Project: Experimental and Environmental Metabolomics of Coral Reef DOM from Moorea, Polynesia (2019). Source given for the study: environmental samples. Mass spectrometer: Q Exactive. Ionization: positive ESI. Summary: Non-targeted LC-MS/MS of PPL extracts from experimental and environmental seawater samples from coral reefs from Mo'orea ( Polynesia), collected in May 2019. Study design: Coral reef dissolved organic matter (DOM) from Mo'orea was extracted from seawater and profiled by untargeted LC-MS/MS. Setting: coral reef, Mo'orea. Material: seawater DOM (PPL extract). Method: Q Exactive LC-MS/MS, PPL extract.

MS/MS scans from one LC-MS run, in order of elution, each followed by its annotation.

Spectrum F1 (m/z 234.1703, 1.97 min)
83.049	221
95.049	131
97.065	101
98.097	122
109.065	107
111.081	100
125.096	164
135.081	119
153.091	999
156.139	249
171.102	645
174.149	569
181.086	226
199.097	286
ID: The ion is C11H24NO4+. Estimated probability 1.00.
Assigned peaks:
  83.049 C5H7O+
  95.049 C6H7O+
  97.065 C6H9O+
  109.065 C7H9O+
  111.081 C7H11O+
  125.096 C8H13O+
  153.091 C9H13O2+
  156.139 C9H18NO+
  171.102 C9H15O3+
  174.149 C9H20NO2+

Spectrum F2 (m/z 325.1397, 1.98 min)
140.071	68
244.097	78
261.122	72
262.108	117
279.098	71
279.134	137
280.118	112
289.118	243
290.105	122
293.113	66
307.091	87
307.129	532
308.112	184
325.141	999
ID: The ion is C15H21N2O6+. Estimated probability 0.99.
Assigned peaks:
  140.071 C7H10NO2+
  244.097 C14H14NO3+
  262.108 C14H16NO4+
  279.098 C13H15N2O5+
  279.134 C14H19N2O4+
  280.118 C14H18NO5+
  289.118 C15H17N2O4+
  293.113 C14H17N2O5+
  307.129 C15H19N2O5+
  325.141 C15H21N2O6+ precursor

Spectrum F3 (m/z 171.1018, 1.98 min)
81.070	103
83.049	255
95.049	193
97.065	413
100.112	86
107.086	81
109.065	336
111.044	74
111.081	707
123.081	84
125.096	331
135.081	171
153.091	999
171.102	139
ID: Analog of Allyl hexanoate (C=CCOC(=O)CCCCC); mass difference +13.9793, +O -H2. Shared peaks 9, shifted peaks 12. That gives C9H14O3 ([M+H]+). The formula is firmer than the structure. Co-elutes with F1, which gives this ion as a fragment: possibly formed in the source.
Assigned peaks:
  81.070 C6H9+
  83.049 C5H7O+
  95.049 C6H7O+
  97.065 C6H9O+
  109.065 C7H9O+
  111.044 C6H7O2+
  111.081 C7H11O+
  125.096 C8H13O+
  153.091 C9H13O2+
  171.102 C9H15O3+ precursor

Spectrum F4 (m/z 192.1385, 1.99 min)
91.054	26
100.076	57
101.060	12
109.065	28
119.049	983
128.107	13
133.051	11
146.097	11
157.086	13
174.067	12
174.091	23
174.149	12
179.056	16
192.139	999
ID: The ion is C12H18NO+. Class: Benzene and substituted derivatives. Estimated probability 1.00.
Assigned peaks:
  100.076 C5H10NO+
  119.049 C8H7O+
  192.139 C12H18NO+ precursor

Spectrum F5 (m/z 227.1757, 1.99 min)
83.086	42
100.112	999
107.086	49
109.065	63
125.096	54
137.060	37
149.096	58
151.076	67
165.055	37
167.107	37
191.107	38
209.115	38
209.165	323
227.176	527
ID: The ion is C12H23N2O2+. Estimated probability 1.00.
Assigned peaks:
  83.086 C6H11+
  100.112 C6H14N+
  107.086 C8H11+
  109.065 C7H9O+
  125.096 C8H13O+
  209.165 C12H21N2O+
  227.176 C12H23N2O2+ precursor
